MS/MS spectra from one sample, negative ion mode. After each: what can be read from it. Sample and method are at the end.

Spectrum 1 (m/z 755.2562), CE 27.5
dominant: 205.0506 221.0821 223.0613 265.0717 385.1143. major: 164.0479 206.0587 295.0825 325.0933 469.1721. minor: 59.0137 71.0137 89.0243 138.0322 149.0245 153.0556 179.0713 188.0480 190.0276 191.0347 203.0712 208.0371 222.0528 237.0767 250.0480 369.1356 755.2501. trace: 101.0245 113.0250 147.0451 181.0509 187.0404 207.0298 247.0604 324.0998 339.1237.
Composition C38H43O16-; not identified further. Estimated probability 0.91.
Assigned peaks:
  755.2501: C38H43O16- precursor
  469.1721: C22H29O11-
  385.1143: C17H21O10-
  369.1356: C21H21O6-
  325.0933: C15H17O8-
  295.0825: C14H15O7-
  265.0717: C13H13O6-
  250.0480: C12H10O6-•
  237.0767: C12H13O5-
  223.0613: C11H11O5-
  221.0821: C12H13O4-
  208.0371: C10H8O5-•
  207.0298: C10H7O5-
  206.0587: C11H10O4-•
  205.0506: C11H9O4-
  203.0712: C12H11O3-
  191.0347: C10H7O4-
  190.0276: C10H6O4-•
  187.0404: C11H7O3-
  179.0713: C10H11O3-
  164.0479: C9H8O3-•
  153.0556: C8H9O3-
  149.0245: C8H5O3-
  101.0245: C4H5O3-
  89.0243: C3H5O3-
  71.0137: C3H3O2-
  59.0137: C2H3O2-

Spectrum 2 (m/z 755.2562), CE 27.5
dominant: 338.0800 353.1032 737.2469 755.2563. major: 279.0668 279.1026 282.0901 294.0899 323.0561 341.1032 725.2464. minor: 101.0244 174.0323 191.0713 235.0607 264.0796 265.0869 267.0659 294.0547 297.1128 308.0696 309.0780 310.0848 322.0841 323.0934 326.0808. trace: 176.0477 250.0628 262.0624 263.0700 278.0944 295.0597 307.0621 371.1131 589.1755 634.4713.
C38H43O16-; most likely C38H44O16 as [M-H]-. No structure assigned. Estimated probability 0.97.
Assigned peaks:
  755.2563: C38H43O16- precursor
  737.2469: C38H41O15-
  725.2464: C37H41O15-
  353.1032: C20H17O6-
  341.1032: C19H17O6-
  338.0800: C19H14O6-•
  323.0934: C19H15O5-
  323.0561: C18H11O6-
  322.0841: C19H14O5-•
  309.0780: C18H13O5-
  297.1128: C18H17O4-
  294.0899: C18H14O4-•
  282.0901: C17H14O4-•
  279.1026: C18H15O3-
  279.0668: C17H11O4-
  267.0659: C16H11O4-
  265.0869: C17H13O3-
  235.0607: C12H11O5-
  191.0713: C11H11O3-
  101.0244: C4H5O3-

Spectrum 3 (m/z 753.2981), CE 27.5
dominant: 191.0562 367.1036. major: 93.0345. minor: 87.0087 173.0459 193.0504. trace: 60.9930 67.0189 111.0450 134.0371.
Best ion formula, uncertain: C36H49O17-. Estimated probability 0.57.
Assigned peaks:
  367.1036: C17H19O9-
  193.0504: C10H9O4-
  191.0562: C7H11O6-
  173.0459: C7H9O5-
  93.0345: C6H5O-
  87.0087: C3H3O3-

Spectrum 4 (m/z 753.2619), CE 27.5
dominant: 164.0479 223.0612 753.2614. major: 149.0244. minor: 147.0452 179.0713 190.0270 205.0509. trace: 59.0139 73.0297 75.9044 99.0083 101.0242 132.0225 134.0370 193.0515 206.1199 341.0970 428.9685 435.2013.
C35H45O18-; most likely C35H46O18 as [M-H]-. No structure assigned. Estimated probability 0.86.
Assigned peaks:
  753.2614: C35H45O18- precursor
  223.0612: C11H11O5-
  205.0509: C11H9O4-
  179.0713: C10H11O3-
  164.0479: C9H8O3-•
  149.0244: C8H5O3-
  147.0452: C9H7O2-

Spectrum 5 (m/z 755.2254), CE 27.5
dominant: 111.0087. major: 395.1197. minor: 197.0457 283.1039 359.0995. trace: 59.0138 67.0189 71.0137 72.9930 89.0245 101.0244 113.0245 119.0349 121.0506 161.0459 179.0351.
Level 4: C30H43O22-.
Assigned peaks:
  395.1197: C15H23O12-
  359.0995: C15H19O10-
  283.1039: C10H19O9-
  197.0457: C9H9O5-
  111.0087: C5H3O3-

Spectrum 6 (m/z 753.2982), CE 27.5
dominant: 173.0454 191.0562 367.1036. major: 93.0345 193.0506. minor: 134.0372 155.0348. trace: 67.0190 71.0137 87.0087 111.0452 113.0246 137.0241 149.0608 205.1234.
Best ion formula, uncertain: C36H49O17-. Estimated probability 0.57.
Assigned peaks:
  367.1036: C17H19O9-
  193.0506: C10H9O4-
  191.0562: C7H11O6-
  173.0454: C7H9O5-
  155.0348: C7H7O4-
  111.0452: C6H7O2-
  93.0345: C6H5O-
  87.0087: C3H3O3-

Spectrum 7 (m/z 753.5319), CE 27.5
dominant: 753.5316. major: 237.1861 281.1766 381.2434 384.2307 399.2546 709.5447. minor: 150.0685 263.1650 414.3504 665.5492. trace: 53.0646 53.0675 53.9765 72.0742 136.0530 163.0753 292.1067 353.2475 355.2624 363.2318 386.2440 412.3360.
Unknown.

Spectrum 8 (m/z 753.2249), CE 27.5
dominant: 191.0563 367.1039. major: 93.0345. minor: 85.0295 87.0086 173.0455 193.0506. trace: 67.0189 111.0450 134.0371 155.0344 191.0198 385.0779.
Best ion formula, uncertain: C34H41O19-. Estimated probability 0.58.
Assigned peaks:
  367.1039: C17H19O9-
  193.0506: C10H9O4-
  191.0563: C7H11O6-
  173.0455: C7H9O5-
  111.0450: C6H7O2-
  93.0345: C6H5O-
  87.0086: C3H3O3-
  85.0295: C4H5O2-

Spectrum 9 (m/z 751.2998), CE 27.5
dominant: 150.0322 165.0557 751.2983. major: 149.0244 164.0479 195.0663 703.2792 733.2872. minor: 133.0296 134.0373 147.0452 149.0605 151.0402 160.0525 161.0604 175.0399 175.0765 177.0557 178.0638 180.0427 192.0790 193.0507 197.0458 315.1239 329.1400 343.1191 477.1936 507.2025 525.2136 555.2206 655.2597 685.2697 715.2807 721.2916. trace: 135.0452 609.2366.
C40H47O14-; most likely C40H48O14 as [M-H]-. No structure assigned. Estimated probability 0.96.
Assigned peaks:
  751.2983: C40H47O14- precursor
  733.2872: C40H45O13-
  703.2792: C39H43O12-
  609.2366: C33H37O11-
  525.2136: C29H33O9-
  507.2025: C29H31O8-
  477.1936: C28H29O7-
  343.1191: C19H19O6-
  329.1400: C19H21O5-
  315.1239: C18H19O5-
  197.0458: C9H9O5-
  195.0663: C10H11O4-
  193.0507: C10H9O4-
  177.0557: C10H9O3-
  175.0765: C11H11O2-
  175.0399: C10H7O3-
  165.0557: C9H9O3-
  164.0479: C9H8O3-•
  161.0604: C10H9O2-
  151.0402: C8H7O3-
  150.0322: C8H6O3-•
  149.0605: C9H9O2-
  149.0244: C8H5O3-
  147.0452: C9H7O2-
  134.0373: C8H6O2-•
  133.0296: C8H5O2-
Chance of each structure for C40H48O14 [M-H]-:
  15% COc1cc(C(O)C(CO)Oc2ccc(CC3COC(c4ccc(OC(CO)C(O)c5ccc(O)c(OC)c5)c(OC)c4)C3CO)cc2OC)ccc1O (in silico)
  85% not listed

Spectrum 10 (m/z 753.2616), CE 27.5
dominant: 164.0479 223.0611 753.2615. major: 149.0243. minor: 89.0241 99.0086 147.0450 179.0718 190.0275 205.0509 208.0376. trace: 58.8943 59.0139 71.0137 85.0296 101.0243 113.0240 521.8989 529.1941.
C35H45O18-; most likely C35H46O18 as [M-H]-. No structure assigned. Estimated probability 0.86.
Assigned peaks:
  753.2615: C35H45O18- precursor
  223.0611: C11H11O5-
  205.0509: C11H9O4-
  179.0718: C10H11O3-
  164.0479: C9H8O3-•
  149.0243: C8H5O3-
  147.0450: C9H7O2-
  99.0086: C4H3O3-
  89.0241: C3H5O3-
  71.0137: C3H3O2-

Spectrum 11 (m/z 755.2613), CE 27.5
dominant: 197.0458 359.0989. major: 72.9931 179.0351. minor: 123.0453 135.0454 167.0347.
The ion is best explained as C31H47O21-.
Assigned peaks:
  359.0989: C15H19O10-
  197.0458: C9H9O5-
  179.0351: C9H7O4-
  167.0347: C8H7O4-
  135.0454: C8H7O2-
  123.0453: C7H7O2-
  72.9931: C2HO3-

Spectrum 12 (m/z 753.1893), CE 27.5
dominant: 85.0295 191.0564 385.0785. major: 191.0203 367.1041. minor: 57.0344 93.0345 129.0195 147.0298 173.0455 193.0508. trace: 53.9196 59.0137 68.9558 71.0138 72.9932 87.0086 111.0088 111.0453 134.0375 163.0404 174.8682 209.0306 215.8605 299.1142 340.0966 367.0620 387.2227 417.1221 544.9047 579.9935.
Best ion formula, uncertain: C33H37O20-. Estimated probability 0.51.
Assigned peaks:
  385.0785: C16H17O11-
  367.1041: C17H19O9-
  193.0508: C10H9O4-
  191.0564: C7H11O6-
  191.0203: C6H7O7-
  173.0455: C7H9O5-
  147.0298: C5H7O5-
  129.0195: C5H5O4-
  93.0345: C6H5O-
  85.0295: C4H5O2-
  57.0344: C3H5O-

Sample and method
Source given for the study: Coptis chinensis
Instrument: Q Exactive
Title: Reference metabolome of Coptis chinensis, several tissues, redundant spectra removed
